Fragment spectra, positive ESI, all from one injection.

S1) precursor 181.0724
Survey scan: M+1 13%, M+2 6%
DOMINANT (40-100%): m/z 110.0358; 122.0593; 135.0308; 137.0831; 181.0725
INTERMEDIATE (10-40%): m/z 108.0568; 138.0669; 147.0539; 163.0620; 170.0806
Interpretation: Main product ions: 163.0620 C7H7N4O+, 137.0831 C6H9N4+, 135.0308 C5H3N4O+, 110.0358 C4H4N3O+. Ion C7H9N4O2+, likely [M+H]+ of C7H8N4O2; structure open. RT = 111 s CE 15.
Candidates for C7H8N4O2 [M+H]+, with the chance of each: 0.16 Theobromine, Cn1cnc2c1c(=O)[nH]c(=O)n2C; 0.03 Theophylline, Cn1c(=O)c2[nH]cnc2n(C)c1=O; 0.81 none of these

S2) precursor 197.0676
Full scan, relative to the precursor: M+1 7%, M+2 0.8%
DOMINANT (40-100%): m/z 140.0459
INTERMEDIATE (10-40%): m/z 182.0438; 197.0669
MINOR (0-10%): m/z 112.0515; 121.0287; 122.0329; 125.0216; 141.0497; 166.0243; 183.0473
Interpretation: Fragments: 166.0243 C6H4N3O3+, 140.0459 C5H6N3O2+, 112.0515 C4H6N3O+. Level 2: 1,7-dimethyluric acid | C7H8N4O3 | [M+H]+ | c1(=O)c2c([nH]c(=O)n1C)[nH]c(=O)n2C. RT = 112 s CE 15.

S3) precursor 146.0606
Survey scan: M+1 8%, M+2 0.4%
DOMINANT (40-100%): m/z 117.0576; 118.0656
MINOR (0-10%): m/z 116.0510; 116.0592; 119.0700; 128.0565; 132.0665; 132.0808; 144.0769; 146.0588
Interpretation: Composition C9H8NO+; not identified further. Possibly formed in the source. RT = 118 s CE 15.

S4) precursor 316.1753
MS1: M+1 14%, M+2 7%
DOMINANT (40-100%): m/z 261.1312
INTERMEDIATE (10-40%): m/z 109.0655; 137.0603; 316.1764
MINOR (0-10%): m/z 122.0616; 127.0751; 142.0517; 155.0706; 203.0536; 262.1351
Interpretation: Fragments: 261.1312 C12H21O6+, 137.0603 C8H9O2+, 109.0655 C7H9O+. Composition C15H26NO6+; not identified further. RT = 119 s CE 15.

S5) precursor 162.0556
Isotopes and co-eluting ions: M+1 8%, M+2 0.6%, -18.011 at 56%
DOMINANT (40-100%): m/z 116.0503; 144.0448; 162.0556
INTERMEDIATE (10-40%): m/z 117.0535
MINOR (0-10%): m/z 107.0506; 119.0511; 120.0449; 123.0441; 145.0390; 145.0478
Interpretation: Assigned ions: 144.0448 C9H6NO+, 120.0449 C7H6NO+, 116.0503 C8H6N+. Composition C9H8NO2+; not identified further. Possibly formed in the source. RT = 122 s CE 15.

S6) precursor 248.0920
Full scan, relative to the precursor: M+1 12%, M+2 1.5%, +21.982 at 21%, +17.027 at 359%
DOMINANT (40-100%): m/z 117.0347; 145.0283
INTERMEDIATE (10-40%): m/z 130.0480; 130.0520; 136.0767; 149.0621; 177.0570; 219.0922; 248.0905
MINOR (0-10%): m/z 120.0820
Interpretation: Fragments: 145.0283 C9H5O2+, 136.0767 C8H10NO+, 120.0820 C8H10N+, 117.0347 C8H5O+. Best ion formula, uncertain: C13H14NO4+. RT = 140 s CE 15.

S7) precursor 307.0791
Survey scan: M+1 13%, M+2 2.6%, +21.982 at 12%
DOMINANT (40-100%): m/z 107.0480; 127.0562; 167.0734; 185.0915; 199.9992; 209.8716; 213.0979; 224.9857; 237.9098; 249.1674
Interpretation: No confident match or formula. RT = 162 s CE 15.

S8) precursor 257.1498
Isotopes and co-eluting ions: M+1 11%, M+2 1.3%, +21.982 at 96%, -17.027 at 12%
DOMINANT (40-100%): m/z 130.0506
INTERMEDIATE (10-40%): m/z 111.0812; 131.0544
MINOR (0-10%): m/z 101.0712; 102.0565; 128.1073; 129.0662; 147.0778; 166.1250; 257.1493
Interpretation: Peaks explained: 130.0506 C5H8NO3+, 129.0662 C5H9N2O2+, 111.0812 C7H11O+. Ion C12H21N2O4+, likely [M+H]+ of C12H20N2O4; structure open. RT = 175 s CE 15.
Candidates for C12H20N2O4 [M+H]+, with the chance of each: 0.08 C=CCCCCC(=O)NC(CCC(N)=O)C(=O)O (in silico); 0.03 N(2)-[(2E)-3-methylhex-2-enoyl]-glutamine, CCCC(C)=CC(=O)NC(CCC(N)=O)C(=O)O; 0.89 none of these

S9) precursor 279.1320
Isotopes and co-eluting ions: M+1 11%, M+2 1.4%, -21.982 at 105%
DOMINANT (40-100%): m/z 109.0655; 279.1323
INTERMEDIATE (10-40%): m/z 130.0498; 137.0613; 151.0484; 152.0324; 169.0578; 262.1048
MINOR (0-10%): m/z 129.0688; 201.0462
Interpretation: Main product ions: 151.0484 C5H8N2NaO2+, 109.0655 C7H9O+. Ion C12H20N2NaO4+, likely [M+Na]+ of C12H20N2O4; structure open. RT = 176 s CE 15.
Candidates for C12H20N2O4 [M+Na]+, with the chance of each: 0.13 C=CCCCCC(=O)NC(CCC(N)=O)C(=O)O (in silico); 0.05 N(2)-[(2E)-3-methylhex-2-enoyl]-glutamine, CCCC(C)=CC(=O)NC(CCC(N)=O)C(=O)O; 0.82 none of these

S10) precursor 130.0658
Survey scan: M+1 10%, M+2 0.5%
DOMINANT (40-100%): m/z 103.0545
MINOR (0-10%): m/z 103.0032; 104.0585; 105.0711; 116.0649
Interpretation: Composition C9H8N+; not identified further. RT = 226 s CE 15.

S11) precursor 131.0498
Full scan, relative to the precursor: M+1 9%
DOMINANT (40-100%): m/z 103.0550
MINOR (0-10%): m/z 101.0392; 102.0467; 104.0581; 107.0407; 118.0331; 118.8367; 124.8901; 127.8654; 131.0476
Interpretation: Composition C9H7O+; not identified further. RT = 228 s CE 15.
Candidates for C9H8O2 [M+H-H2O]+, with the chance of each: 0.20 Cinnamic acid, O=C(O)C=Cc1ccccc1; 0.80 none of these

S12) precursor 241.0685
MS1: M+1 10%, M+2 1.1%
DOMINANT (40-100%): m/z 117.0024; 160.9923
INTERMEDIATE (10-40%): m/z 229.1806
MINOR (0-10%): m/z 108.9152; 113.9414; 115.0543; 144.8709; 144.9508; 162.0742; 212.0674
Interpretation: No confident match or formula. RT = 233 s CE 15.

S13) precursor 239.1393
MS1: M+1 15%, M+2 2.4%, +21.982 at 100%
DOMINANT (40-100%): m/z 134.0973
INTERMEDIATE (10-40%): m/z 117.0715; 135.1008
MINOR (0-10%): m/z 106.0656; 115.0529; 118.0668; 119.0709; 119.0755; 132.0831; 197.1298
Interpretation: Peaks explained: 197.1298 C10H17N2O2+, 134.0973 C9H12N+, 119.0709 C5H11O3+, 106.0656 C7H8N+. Ion C12H19N2O3+, likely [M+H]+ of C12H18N2O3; structure open. Class: Carboxylic acids and derivatives. RT = 249 s CE 15.
Candidates for C12H18N2O3 [M+H]+, with the chance of each: 0.21 CC(=O)NC(CCCCn1cccc1)C(=O)O (in silico); 0.79 none of these

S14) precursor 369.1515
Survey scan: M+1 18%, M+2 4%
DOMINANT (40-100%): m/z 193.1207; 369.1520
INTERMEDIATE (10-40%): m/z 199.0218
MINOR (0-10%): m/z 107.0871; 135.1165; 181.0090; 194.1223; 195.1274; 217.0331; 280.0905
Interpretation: Fragment formulas: 199.0218 C6H8NaO6+, 193.1207 C10H18NaO2+. Ion C16H26NaO8+, likely [M+Na]+ of C16H26O8; structure open. RT = 254 s CE 15.

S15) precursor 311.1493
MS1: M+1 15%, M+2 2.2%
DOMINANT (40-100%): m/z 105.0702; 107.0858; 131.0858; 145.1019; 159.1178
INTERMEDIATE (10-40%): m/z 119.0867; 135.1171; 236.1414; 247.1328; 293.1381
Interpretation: Fragments: 145.1019 C11H13+, 107.0858 C8H11+, 105.0702 C8H9+. Ion C16H23O6+, likely [M+H]+ of C16H22O6; structure open. RT = 257 s CE 15.

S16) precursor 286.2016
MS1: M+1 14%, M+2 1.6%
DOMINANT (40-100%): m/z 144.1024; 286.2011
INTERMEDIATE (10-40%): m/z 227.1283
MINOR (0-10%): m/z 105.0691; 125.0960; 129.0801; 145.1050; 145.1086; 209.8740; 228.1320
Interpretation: Composition C15H28NO4+; not identified further. RT = 293 s CE 15.

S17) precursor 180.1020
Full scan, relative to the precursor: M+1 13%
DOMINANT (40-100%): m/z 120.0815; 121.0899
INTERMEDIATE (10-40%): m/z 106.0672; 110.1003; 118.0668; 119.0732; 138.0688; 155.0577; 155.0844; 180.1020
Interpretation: Composition C10H14NO2+; not identified further. RT = 299 s CE 15.

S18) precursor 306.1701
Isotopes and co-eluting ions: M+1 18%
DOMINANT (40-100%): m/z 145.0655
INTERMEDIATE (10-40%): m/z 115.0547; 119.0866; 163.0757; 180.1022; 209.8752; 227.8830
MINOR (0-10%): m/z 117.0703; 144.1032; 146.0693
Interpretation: Composition C17H24NO4+; not identified further. RT = 333 s CE 15.

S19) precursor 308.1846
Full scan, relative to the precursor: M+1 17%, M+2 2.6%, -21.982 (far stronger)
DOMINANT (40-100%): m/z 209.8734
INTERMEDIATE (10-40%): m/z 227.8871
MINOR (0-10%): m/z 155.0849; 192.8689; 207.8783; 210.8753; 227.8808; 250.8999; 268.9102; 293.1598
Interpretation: Unassigned. RT = 336 s CE 15.

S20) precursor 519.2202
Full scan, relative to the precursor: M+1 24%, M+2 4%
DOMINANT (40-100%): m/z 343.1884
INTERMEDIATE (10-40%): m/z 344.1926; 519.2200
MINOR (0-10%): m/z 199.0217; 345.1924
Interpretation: Ion C25H36NaO10+, likely [M+Na]+ of C25H36O10; structure open. RT = 354 s CE 15.

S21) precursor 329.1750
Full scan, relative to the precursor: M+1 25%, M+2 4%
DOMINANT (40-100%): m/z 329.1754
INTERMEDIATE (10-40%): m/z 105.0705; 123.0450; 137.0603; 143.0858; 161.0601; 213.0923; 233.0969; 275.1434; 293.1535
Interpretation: Main product ions: 161.0601 C10H9O2+, 137.0603 C8H9O2+, 123.0450 C7H7O2+. Composition C20H25O4+; not identified further. RT = 359 s CE 15.

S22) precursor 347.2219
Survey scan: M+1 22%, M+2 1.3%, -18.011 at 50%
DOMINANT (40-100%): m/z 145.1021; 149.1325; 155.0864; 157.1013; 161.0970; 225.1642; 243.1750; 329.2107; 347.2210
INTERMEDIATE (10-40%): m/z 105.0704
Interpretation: Main product ions: 329.2107 C21H29O3+, 243.1750 C17H23O+, 157.1013 C12H13+, 149.1325 C11H17+. Ion C21H31O4+, likely [M+H]+ of C21H30O4; structure open. RT = 368 s CE 15.
Candidates, with the chance of each: 0.21 CC12CCCC=C1CCC1C2C(=O)CC2(C)C1CCC2(O)C(=O)CO as [M+H]+; 0.09 Tetrahydrocortisone, CC12CCC(O)CC1CCC1C2C(=O)CC2(C)C1CCC2(O)C(=O)CO as [M+H-H2O]+; 0.04 CC12CCCC1C1CCC3=CC(=O)C(C(=O)CO)CC3(CO)C1CC2 as [M+H]+; 0.03 CC12CC(=O)C3C(CCC4CC(O)CCC43C)C1C=CC2C(=O)CO as [M+H]+ (in silico); 0.63 none of these

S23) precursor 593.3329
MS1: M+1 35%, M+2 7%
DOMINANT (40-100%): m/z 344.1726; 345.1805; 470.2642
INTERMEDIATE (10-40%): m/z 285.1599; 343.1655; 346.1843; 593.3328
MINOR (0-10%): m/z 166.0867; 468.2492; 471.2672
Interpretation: Fragment formulas: 470.2642 C26H36N3O5+, 345.1805 C19H25N2O4+. Ion C33H45N4O6+, likely [M+H]+ of C33H44N4O6; structure open. RT = 371 s CE 15.
Candidates for C33H44N4O6 [M+H]+, with the chance of each: 0.49 Urobilinogen, CCC1=C(C)C(Cc2[nH]c(Cc3[nH]c(CC4NC(=O)C(C)=C4CC)c(C)c3CCC(=O)O)c(CCC(=O)O)c2C)NC1=O; 0.03 CCC1=C(C)C(Cc2[nH]c(Cc3[nH]c(CC4NC(=O)C(CC)=C4C)c(C)c3CCC(=O)O)c(CCC(=O)O)c2C)NC1=O; 0.03 CCC=C(C)C(Cc1[nH]c(C=C2N=C(CC3NC(=O)C(C)=C3CC)C(C)=C2CCC(=O)O)c(CCC(=O)O)c1C)NC=O; 0.45 none of these

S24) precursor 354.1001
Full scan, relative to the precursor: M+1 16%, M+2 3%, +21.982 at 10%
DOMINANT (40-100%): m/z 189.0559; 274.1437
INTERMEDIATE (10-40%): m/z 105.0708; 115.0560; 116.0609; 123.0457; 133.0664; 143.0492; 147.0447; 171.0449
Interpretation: Peaks explained: 274.1437 C16H20NO3+, 189.0559 C11H9O3+, 171.0449 C11H7O2+, 105.0708 C8H9+. Ion C16H20NO6S+, likely [M+H]+ of C16H19NO6S; structure open. RT = 385 s CE 15.
Candidates for C16H19NO6S [M+H]+, with the chance of each: 0.08 O=C(C=CC=Cc1ccc(O)c(OS(=O)(=O)O)c1)N1CCCCC1 (in silico); 0.07 O=C(C=CC=Cc1ccc(OS(=O)(=O)O)c(O)c1)N1CCCCC1 (in silico); 0.85 none of these

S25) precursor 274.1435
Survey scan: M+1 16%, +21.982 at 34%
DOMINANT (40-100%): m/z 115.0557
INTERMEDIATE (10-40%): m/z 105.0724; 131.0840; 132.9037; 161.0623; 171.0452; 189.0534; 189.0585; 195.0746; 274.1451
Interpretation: Main product ions: 189.0534 C11H9O3+, 171.0452 C11H7O2+, 115.0557 C9H7+. Composition C16H20NO3+; not identified further. RT = 385 s CE 15.

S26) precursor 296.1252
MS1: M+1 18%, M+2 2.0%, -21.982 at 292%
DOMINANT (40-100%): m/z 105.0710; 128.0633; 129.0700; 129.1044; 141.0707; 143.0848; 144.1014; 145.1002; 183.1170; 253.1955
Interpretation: Composition C16H19NNaO3+; not identified further. This ion alone may not settle the call. RT = 386 s CE 15.

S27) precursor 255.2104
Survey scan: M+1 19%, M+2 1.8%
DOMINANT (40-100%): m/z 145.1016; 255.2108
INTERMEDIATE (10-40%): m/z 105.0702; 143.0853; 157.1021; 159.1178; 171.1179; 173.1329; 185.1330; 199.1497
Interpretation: Peaks explained: 199.1497 C15H19+, 145.1016 C11H13+. Composition C19H27+; not identified further. RT = 421 s CE 15.

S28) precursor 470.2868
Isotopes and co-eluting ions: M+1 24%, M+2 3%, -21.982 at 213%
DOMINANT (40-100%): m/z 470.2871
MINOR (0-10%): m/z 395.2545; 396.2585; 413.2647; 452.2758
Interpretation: Fragment formulas: 452.2758 C26H39NNaO4+, 413.2647 C24H38NaO4+, 395.2545 C24H36NaO3+. Ion C26H41NNaO5+, likely [M+Na]+ of C26H41NO5; structure open. RT = 434 s CE 15.
Candidates for C26H41NO5 [M+Na]+, with the chance of each: 0.14 CC(CCC(=O)NCC(=O)O)C1CCC2C3CCC4CC(=O)CCC4(C)C3CC(O)C12C (in silico); 0.04 CC(CCC(=O)NCC(=O)O)C1CCC2C3C(O)CC4CC(=O)CCC4(C)C3CCC12C (in silico); 0.03 CC(CCC(=O)NCC(=O)O)C1CCC2C3C(O)CC4CCCCC4(C)C3CC(=O)C12C (in silico); 0.79 none of these

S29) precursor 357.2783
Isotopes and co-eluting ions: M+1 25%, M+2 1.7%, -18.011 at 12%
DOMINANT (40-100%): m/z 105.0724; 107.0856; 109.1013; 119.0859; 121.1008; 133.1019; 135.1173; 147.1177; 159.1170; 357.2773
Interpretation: Peaks explained: 159.1170 C12H15+, 135.1173 C10H15+, 109.1013 C8H13+, 107.0856 C8H11+. Best ion formula, uncertain: C24H37O2+. RT = 437 s CE 15.

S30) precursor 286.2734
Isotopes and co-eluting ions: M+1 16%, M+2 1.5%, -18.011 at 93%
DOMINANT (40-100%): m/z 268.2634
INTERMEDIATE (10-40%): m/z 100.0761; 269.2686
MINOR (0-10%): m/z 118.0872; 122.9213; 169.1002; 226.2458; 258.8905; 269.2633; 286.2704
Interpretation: Composition C17H36NO2+; not identified further. RT = 454 s CE 15.

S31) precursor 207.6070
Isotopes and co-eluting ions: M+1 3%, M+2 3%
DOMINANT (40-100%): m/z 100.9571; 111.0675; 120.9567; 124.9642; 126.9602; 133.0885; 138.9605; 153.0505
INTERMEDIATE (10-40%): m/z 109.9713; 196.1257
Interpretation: Not annotated. RT = 464 s CE 15.

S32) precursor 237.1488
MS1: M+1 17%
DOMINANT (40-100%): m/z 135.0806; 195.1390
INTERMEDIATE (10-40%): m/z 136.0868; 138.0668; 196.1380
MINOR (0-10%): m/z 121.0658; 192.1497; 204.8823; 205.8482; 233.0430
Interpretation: Main product ions: 195.1390 C12H19O2+, 135.0806 C9H11O+, 121.0658 C8H9O+. Composition C14H21O3+; not identified further. RT = 502 s CE 15.
Candidates for C14H20O3 [M+H]+, with the chance of each: 0.08 Asperfuranone A, CC=CC1=CC(=O)C(C)(C=CCCC(C)O)O1; 0.08 (5-methoxy-2,3-dimethyl-6-propylphenyl) acetate, CCCc1c(OC)cc(C)c(C)c1OC(C)=O; 0.84 none of these

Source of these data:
Mass spectrometer: Waters SYNAPT G2-S
